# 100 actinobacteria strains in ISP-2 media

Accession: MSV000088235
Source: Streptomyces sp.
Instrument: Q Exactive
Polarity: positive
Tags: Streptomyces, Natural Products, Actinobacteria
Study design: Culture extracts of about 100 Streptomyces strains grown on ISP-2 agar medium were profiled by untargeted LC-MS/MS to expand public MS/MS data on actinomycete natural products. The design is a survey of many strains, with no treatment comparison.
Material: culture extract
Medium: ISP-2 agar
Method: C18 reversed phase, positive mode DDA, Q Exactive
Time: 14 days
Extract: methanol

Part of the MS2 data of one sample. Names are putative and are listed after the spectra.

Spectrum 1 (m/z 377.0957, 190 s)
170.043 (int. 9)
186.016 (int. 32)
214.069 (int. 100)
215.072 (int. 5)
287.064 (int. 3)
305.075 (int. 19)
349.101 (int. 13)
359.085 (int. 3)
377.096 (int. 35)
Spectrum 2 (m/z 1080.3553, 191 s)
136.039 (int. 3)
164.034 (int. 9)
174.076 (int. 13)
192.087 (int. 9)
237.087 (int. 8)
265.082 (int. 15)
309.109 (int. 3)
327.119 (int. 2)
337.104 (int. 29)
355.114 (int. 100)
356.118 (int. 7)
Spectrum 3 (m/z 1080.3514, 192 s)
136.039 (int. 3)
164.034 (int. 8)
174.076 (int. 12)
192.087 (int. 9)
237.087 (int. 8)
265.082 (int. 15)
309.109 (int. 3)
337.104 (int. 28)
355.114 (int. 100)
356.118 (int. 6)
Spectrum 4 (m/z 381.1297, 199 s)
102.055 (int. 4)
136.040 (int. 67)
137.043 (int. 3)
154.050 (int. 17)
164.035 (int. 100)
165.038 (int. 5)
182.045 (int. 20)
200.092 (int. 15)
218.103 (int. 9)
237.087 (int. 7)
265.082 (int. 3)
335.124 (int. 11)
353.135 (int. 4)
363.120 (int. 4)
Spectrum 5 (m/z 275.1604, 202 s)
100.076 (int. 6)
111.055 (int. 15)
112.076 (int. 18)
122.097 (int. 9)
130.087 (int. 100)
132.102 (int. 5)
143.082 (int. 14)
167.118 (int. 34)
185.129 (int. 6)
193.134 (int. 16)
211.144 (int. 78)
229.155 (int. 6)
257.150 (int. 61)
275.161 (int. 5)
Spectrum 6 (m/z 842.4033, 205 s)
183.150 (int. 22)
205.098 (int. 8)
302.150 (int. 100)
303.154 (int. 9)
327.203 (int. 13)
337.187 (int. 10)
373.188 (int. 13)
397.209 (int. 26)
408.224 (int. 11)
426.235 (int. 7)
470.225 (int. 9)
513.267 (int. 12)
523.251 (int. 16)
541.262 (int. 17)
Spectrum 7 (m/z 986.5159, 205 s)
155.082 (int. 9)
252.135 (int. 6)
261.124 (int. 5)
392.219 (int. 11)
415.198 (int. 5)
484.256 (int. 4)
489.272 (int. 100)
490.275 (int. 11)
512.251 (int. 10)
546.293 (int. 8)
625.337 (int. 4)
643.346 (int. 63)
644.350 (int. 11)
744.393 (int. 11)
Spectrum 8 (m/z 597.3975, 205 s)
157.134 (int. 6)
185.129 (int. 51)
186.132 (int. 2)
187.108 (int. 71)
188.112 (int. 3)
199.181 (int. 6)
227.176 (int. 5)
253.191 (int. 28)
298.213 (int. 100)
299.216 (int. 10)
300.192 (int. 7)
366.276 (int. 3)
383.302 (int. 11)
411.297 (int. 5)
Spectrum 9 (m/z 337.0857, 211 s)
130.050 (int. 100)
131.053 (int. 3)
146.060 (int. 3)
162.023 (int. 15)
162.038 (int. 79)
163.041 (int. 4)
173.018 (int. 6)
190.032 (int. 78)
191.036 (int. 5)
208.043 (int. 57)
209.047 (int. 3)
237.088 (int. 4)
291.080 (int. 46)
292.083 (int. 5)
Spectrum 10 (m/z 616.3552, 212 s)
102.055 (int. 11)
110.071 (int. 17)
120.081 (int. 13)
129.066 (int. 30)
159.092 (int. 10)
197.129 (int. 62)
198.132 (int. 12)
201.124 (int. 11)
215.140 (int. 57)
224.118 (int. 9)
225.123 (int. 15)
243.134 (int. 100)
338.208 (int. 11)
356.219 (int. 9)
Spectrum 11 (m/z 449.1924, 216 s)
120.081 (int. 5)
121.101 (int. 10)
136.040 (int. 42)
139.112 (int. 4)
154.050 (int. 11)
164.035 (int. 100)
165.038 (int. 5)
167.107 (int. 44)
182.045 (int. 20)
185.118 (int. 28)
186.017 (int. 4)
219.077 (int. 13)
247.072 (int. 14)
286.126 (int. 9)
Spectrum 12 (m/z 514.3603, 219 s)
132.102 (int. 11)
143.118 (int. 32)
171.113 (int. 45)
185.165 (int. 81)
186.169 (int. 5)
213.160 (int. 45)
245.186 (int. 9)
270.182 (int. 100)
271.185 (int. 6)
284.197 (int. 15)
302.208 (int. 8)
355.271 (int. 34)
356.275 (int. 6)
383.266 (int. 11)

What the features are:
1 (377.0957): Ion C15H18N2NaO8+, likely [M+Na]+ of C15H18N2O8; structure open. Another ion of the same compound would help confirm this.
Peaks:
- m/z 170.043 C5H9NNaO4+
- m/z 186.016 C8H5NNaO3+
- m/z 214.069 C7H13NNaO5+
- m/z 305.075 C12H14N2NaO6+ loss of C3H4O2
- m/z 349.101 C14H18N2NaO7+ loss of CO
- m/z 377.096 C15H18N2NaO8+ precursor
2 (1080.3553): Unknown.
3 (1080.3514): Unassigned.
4 (381.1297): Ion C17H21N2O8+, likely [M+H]+ of C17H20N2O8; structure open. Likely class: Benzene and substituted derivatives.
Ranked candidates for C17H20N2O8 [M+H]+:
- CC1OC(=O)C(NC(=O)c2cccc(NC=O)c2O)C(C)OC(=O)CC1O (in silico), p=0.11
- not listed, p=0.89
Peaks:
- m/z 102.055 C4H8NO2+
- m/z 136.040 C7H6NO2+
- m/z 154.050 C7H8NO3+
- m/z 164.035 C8H6NO3+
- m/z 182.045 C8H8NO4+
- m/z 200.092 C9H14NO4+
- m/z 218.103 C9H16NO5+
- m/z 237.087 C11H13N2O4+
- m/z 335.124 C16H19N2O6+ loss of CH2O2
5 (275.1604): Ion C12H23N2O5+, likely [M+H]+ of C12H22N2O5; structure open.
Peaks:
- m/z 100.076 C5H10NO+
- m/z 111.055 C5H7N2O+
- m/z 112.076 C6H10NO+
- m/z 122.097 C8H12N+
- m/z 130.087 C6H12NO2+
- m/z 132.102 C6H14NO2+
- m/z 143.082 C6H11N2O2+
- m/z 167.118 C9H15N2O+
- m/z 185.129 C9H17N2O2+ loss of C3H6O3
- m/z 193.134 C11H17N2O+ loss of CH6O4
- m/z 211.144 C11H19N2O2+ loss of CH2O2 + H2O
- m/z 229.155 C11H21N2O3+ loss of CH2O2
- m/z 257.150 C12H21N2O4+ loss of H2O
- m/z 275.161 C12H23N2O5+ precursor
6 (842.4033): Unassigned.
7 (986.5159): Not annotated.
8 (597.3975): Ion C29H53N6O7+, likely [M+H]+ of C29H52N6O7; structure open.
Peaks:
- m/z 157.134 C8H17N2O+
- m/z 185.129 C9H17N2O2+
- m/z 187.108 C8H15N2O3+
- m/z 199.181 C11H23N2O+
- m/z 227.176 C12H23N2O2+
- m/z 253.191 C14H25N2O2+
- m/z 298.213 C15H28N3O3+
- m/z 300.192 C14H26N3O4+
- m/z 383.302 C20H39N4O3+
- m/z 411.297 C21H39N4O4+
9 (337.0857): Ion C15H17N2O5S+, likely [M+H]+ of C15H16N2O5S; structure open.
Peaks:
- m/z 130.050 C5H8NO3+
- m/z 162.023 C5H8NO3S+
- m/z 162.038 C9H8NS+
- m/z 190.032 C10H8NOS+
- m/z 208.043 C10H10NO2S+
- m/z 237.088 C11H13N2O4+ loss of C4H4OS
- m/z 291.080 C14H15N2O3S+ loss of CH2O2
10 (616.3552): Ion C28H50N5O10+, likely [M+H]+ of C28H49N5O10; structure open.
Peaks:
- m/z 102.055 C4H8NO2+
- m/z 110.071 C5H8N3+
- m/z 120.081 C8H10N+
- m/z 129.066 C5H9N2O2+
- m/z 159.092 C10H11N2+
- m/z 197.129 C10H17N2O2+
- m/z 201.124 C9H17N2O3+
- m/z 215.140 C10H19N2O3+
- m/z 224.118 C14H14N3+
- m/z 225.123 C11H17N2O3+
- m/z 243.134 C11H19N2O4+
- m/z 338.208 C17H28N3O4+
- m/z 356.219 C17H30N3O5+
11 (449.1924): Ion C22H29N2O8+, likely [M+H]+ of C22H28N2O8; structure open.
Peaks:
- m/z 120.081 C8H10N+
- m/z 121.101 C9H13+
- m/z 136.040 C7H6NO2+
- m/z 154.050 C7H8NO3+
- m/z 164.035 C8H6NO3+
- m/z 167.107 C10H15O2+
- m/z 182.045 C8H8NO4+
- m/z 185.118 C10H17O3+
- m/z 219.077 C11H11N2O3+
- m/z 247.072 C12H11N2O4+
12 (514.3603): Ion C25H48N5O6+, likely [M+H]+ of C25H47N5O6; structure open.
Peaks:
- m/z 132.102 C6H14NO2+
- m/z 143.118 C7H15N2O+
- m/z 171.113 C8H15N2O2+
- m/z 185.165 C10H21N2O+
- m/z 213.160 C11H21N2O2+
- m/z 245.186 C12H25N2O3+
- m/z 270.182 C13H24N3O3+
- m/z 284.197 C14H26N3O3+
- m/z 302.208 C14H28N3O4+
- m/z 355.271 C18H35N4O3+
- m/z 383.266 C19H35N4O4+
